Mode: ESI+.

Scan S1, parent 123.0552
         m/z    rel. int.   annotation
     78.0333          133 C5H4N+ loss of CH3NO
     80.0494          665 C5H6N+ loss of HNCO
     96.0449          142 C5H6NO+ loss of HCN
    106.0287           31 C6H4NO+ loss of NH3
    123.0552          999 C6H7N2O+ precursor
Annotation?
Best structure, with high confidence: Nicotinamide, NC(=O)c1cccnc1 (C6H6N2O, [M+H]+). Elutes at 1.4 min.
Ranked candidates for C6H6N2O [M+H]+: Nicotinamide, NC(=O)c1cccnc1, p=90%; none of these, p=10%

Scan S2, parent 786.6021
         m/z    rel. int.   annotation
     86.0964          187    C5H12N+
    124.9995          155   C2H6O4P+
    184.0735          999
    185.0760           54
What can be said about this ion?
Fragments are those of a phosphatidylcholine. Mass fits PC 36:2, C44H84NO8P, as [M+H]+. Sum composition; the individual chains are not resolved. Elutes at 4.4 min.

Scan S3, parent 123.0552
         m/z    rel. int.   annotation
     78.0318          108
     80.0492          712 C5H6N+ loss of HNCO
     81.0511           56
     96.0445          141 C5H6NO+ loss of HCN
    106.0273           55 C6H4NO+ loss of NH3
    123.0550          999 C6H7N2O+ precursor
What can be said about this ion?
Best structure, with high confidence: Nicotinamide, NC(=O)c1cccnc1 (C6H6N2O, [M+H]+). Elutes at 1.9 min.
Ranked candidates for C6H6N2O [M+H]+: Nicotinamide, NC(=O)c1cccnc1, p=91%; none of these, p=9%

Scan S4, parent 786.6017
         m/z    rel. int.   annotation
     86.0962          176    C5H12N+
    125.0009          177   C2H6O4P+
    184.0729          999 C5H15NO4P+
What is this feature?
[M+H]+ of PC 36:2, C44H84NO8P (rule-based lipid annotation). Only the total of carbons and double bonds is known. Elutes at 3.4 min.

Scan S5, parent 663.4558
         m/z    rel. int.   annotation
     91.0544           67
    119.0853           54
    147.1162          199
    251.0471          395
    252.0518           50
    307.1087           94
    311.2957           79
    327.0779          917
    328.0827          157
    383.1412          833 C22H24O4P+
    384.1461          182
    439.2038          849 C26H32O4P+
    440.2091          185
    495.2661          999 C30H40O4P+
    496.2713          263
    497.2804           58
    551.3296          568 C34H48O4P+
    552.3315          150
    553.3334           45
    607.3896          264 C38H56O4P+ loss of C4H8
    608.3947           87
    663.4513          189 C42H64O4P+ precursor
Best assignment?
Formula C42H63O4P, ion [M+H]+. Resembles Tris(2,4-di-tert-butylphenyl)phosphate (CC(C)(C)c1ccc(OP(=O)(Oc2ccc(C(C)(C)C)cc2C(C)(C)C)Oc2ccc(C(C)(C)C)cc2C(C)(C)C)c(C(C)(C)C)c1) but not peak for peak; possibly an isomer. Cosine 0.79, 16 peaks. Elutes at 5.1 min.

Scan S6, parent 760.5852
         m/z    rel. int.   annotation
     86.0957          254    C5H12N+
    125.0000          143   C2H6O4P+
    184.0733          999 C5H15NO4P+
    185.0758           77
    760.5837           56 C42H83NO8P+ precursor
What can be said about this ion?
Lipid: PC 34:1 (C42H82NO8P, [M+H]+). Elutes at 3.5 min.

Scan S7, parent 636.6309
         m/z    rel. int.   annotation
     82.0658          139     C5H8N+
     83.0850           53     C6H11+
     93.0692           41      C7H9+
     95.0746           43
     95.0851           41     C7H11+
    184.0725           84
    250.2565          116
    252.2690          147   C17H34N+
    264.2693          999   C18H34N+
    265.2763          193
    282.2813          153  C18H36NO+
    310.3128           56  C20H40NO+
    618.6296           98
Identity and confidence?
[M+H]+ of Cer 18:1;O2/23:0, C41H81NO3 (rule-based lipid annotation). Double-bond positions are not determined. Elutes at 5.9 min.

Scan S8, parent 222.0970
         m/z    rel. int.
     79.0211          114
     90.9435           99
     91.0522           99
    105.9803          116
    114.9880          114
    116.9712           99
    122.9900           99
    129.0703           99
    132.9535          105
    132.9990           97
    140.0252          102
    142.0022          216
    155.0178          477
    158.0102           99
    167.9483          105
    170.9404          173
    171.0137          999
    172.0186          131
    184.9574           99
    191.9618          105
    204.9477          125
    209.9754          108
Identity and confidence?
Not annotated. Elutes at 4.0 min.

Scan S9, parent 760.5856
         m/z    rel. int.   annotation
     86.0965          226    C5H12N+
    124.9997          193   C2H6O4P+
    184.0735          999
    185.0760           57
What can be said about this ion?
Lipid: PC 34:1 (C42H82NO8P, [M+H]+). Sum composition; the individual chains are not resolved. Elutes at 3.9 min.

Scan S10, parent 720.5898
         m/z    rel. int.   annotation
     81.0697           55      C6H9+
     86.0951          199    C5H12N+
    124.9990          214   C2H6O4P+
    143.0128           41
    184.0736          999
    185.0772           76
    309.2764           58  C20H37O2+
    310.2854           57
What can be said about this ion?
[M+H]+ of PC O-32:0, C40H82NO7P (rule-based lipid annotation). Elutes at 4.8 min.

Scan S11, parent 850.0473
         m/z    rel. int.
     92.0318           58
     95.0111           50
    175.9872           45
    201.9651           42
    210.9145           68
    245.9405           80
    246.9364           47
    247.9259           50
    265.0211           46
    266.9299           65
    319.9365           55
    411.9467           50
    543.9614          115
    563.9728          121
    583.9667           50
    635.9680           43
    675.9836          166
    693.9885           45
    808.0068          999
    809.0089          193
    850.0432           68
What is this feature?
Unassigned. Elutes at 0.4 min.

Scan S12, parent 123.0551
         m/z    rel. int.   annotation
     78.0351           72 C5H4N+ loss of CH3NO
     80.0495          822 C5H6N+ loss of HNCO
     96.0440          203 C5H6NO+ loss of HCN
    106.0270           71 C6H4NO+ loss of NH3
    123.0551          999 C6H7N2O+ precursor
Annotation?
Ion formula C6H7N2O+; adduct and structure open. Elutes at 0.9 min.

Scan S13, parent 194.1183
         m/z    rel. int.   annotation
     77.0383           47      C6H5+
     84.9453           63
     84.9567           76
     90.9479          205
    102.9464           49
    107.0493          401 C7H7O+ loss of C4H9NO
    107.9597          182
    109.9575           57
    113.9647           46
    116.9640           73
    118.9490           58
    130.9325           50
    131.9669           58
    134.9750          117
    135.0443          999 C8H7O2+ loss of C3H9N
    136.0497           82
    136.9537          142
    146.9725           63
    162.9616           46
    171.9558           76
    176.0337           51
    194.1185          474 C11H16NO2+ precursor
What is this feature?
Ion formula C11H16NO2+; adduct and structure open. Elutes at 2.2 min.

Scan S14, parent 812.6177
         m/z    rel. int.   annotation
     86.0963          209    C5H12N+
    124.9998          141   C2H6O4P+
    184.0734          999
    185.0761           80
Annotation?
PC 38:3, C46H86NO8P, [M+H]+; phosphatidylcholine by its class-specific fragments. Only the total of carbons and double bonds is known. Elutes at 4.0 min.

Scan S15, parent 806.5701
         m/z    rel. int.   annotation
     86.0962          239    C5H12N+
    124.9993          143   C2H6O4P+
    184.0734          999
    185.0778           65
What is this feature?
[M+H]+ of PC 38:6, C46H80NO8P (rule-based lipid annotation). Elutes at 4.6 min.

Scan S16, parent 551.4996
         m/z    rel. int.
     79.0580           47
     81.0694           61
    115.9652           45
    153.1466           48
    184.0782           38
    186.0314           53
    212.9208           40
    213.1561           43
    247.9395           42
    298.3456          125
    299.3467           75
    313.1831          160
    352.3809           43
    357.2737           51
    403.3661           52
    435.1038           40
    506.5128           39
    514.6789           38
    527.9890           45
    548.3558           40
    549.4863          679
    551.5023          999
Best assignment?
Unknown. Elutes at 5.0 min.

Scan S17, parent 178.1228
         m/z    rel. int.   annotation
     91.0544          999 C7H7+ loss of C4H9NO
     92.0543           67
     93.0611          153
     94.9026           53
    118.0648          191 C8H8N+ loss of C3H8O
    120.0419          153
    121.9690          124
    135.0905           62
    136.0888          196
    136.1164          134
    137.1059          134
    150.1018          167
    160.9778          186
    162.1036           91
    178.1213          488 C11H16NO+ precursor
Annotation?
Ion C11H16NO+, likely [M+H]+ of C11H15NO; structure open. Elutes at 5.9 min.

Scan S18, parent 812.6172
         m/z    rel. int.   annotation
     86.0962          212    C5H12N+
    124.9997          146   C2H6O4P+
    184.0734          999
    185.0768           67
What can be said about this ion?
Fragments are those of a phosphatidylcholine. Mass fits PC 38:3, C46H86NO8P, as [M+H]+. Only the total of carbons and double bonds is known. Elutes at 4.0 min.

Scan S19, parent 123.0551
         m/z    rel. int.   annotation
     78.0347           92 C5H4N+ loss of CH3NO
     80.0497          719 C5H6N+ loss of HNCO
     96.0434          142 C5H6NO+ loss of HCN
     97.0081           50
     98.9501           37
    123.0558          999 C6H7N2O+ precursor
What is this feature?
[M+H]+ of Nicotinamide (C6H6N2O); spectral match. N=C(O)c1cccnc1 The isomer Isonicotinamide (NC(=O)c1ccncc1) fits about as well. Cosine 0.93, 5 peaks. Elutes at 1.4 min.

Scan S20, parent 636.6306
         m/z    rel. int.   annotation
     82.0652          115     C5H8N+
    250.2514           65   C17H32N+
    252.2692           97   C17H34N+
    264.2692          999   C18H34N+
    265.2726          162
    282.2803          118  C18H36NO+
    283.2719           50
    618.6163           65 C41H80NO2+ loss of H2O
What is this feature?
ceramide; Cer 18:1;O2/23:0; C41H81NO3; [M+H]+. Elutes at 5.8 min.

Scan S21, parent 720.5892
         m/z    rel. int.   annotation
     86.0960          289    C5H12N+
    125.0002          240   C2H6O4P+
    184.0730          999 C5H15NO4P+
    185.0763           77
    309.2798          100  C20H37O2+
    495.2658           53
    720.5966           69 C40H83NO7P+ precursor
What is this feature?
Lipid: PC O-32:0 (C40H82NO7P, [M+H]+). Sum composition; the individual chains are not resolved. Elutes at 4.8 min.

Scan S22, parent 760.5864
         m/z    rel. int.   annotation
     86.0965          207    C5H12N+
    124.9995          165   C2H6O4P+
    184.0735          999
    185.0752           64
Best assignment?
Level 3: PC 34:1 | C42H82NO8P | [M+H]+. Only the total of carbons and double bonds is known. Elutes at 4.0 min.

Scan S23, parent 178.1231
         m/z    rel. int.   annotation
     91.0537          999 C7H7+ loss of C4H9NO
     91.0984           40
    113.0595          121
    119.0478          139 C8H7O+ loss of C3H9N
    134.0965          135 C9H12N+ loss of C2H4O
    149.0555           77
    149.1108          168
    150.1055          110
    178.1245          205
What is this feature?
Ion C11H16NO+, likely [M+H]+ of C11H15NO; structure open. Elutes at 5.8 min.

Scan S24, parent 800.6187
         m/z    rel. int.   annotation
     86.0966          219    C5H12N+
    124.9999          144   C2H6O4P+
    184.0733          999 C5H15NO4P+
    185.0777           47
    800.6189           40 C45H87NO8P+ precursor
What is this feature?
Ion formula C45H87NO8P+; adduct and structure open. Class: Glycerophospholipids. Elutes at 4.6 min.

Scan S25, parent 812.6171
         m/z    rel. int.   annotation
     86.0963          193    C5H12N+
    124.9995          149   C2H6O4P+
    184.0736          999
    185.0764           41
What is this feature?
Fragments are those of a phosphatidylcholine. Mass fits PC 38:3, C46H86NO8P, as [M+H]+. Sum composition; the individual chains are not resolved. Elutes at 4.0 min.

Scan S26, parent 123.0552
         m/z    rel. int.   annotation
     78.0328           73 C5H4N+ loss of CH3NO
     80.0493          645 C5H6N+ loss of HNCO
     96.0435          221 C5H6NO+ loss of HCN
    123.0552          999 C6H7N2O+ precursor
Which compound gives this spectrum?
Best structure, with high confidence: Nicotinamide, NC(=O)c1cccnc1 (C6H6N2O, [M+H]+). Elutes at 1.2 min.
Ranked candidates for C6H6N2O [M+H]+: Nicotinamide, NC(=O)c1cccnc1, p=90%; none of these, p=10%

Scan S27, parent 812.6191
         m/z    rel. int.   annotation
     86.0963          201    C5H12N+
    124.9993          168   C2H6O4P+
    184.0736          999
    185.0764           80
Which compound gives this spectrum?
[M+H]+ of PC 38:3, C46H86NO8P (rule-based lipid annotation). Sum composition; the individual chains are not resolved. Elutes at 4.1 min.

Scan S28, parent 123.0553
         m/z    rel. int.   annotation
     78.0342          163 C5H4N+ loss of CH3NO
     80.0490          999 C5H6N+ loss of HNCO
     96.0440          305 C5H6NO+ loss of HCN
    106.0285           75 C6H4NO+ loss of NH3
    123.0551          881 C6H7N2O+ precursor
What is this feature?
Best structure, with high confidence: Nicotinamide, NC(=O)c1cccnc1 (C6H6N2O, [M+H]+). Class: Pyridines and derivatives. Elutes at 1.9 min.
Ranked candidates for C6H6N2O [M+H]+: Nicotinamide, NC(=O)c1cccnc1, p=91%; none of these, p=9%

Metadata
Mass spectrometer: maXis
Run type: blank
Title: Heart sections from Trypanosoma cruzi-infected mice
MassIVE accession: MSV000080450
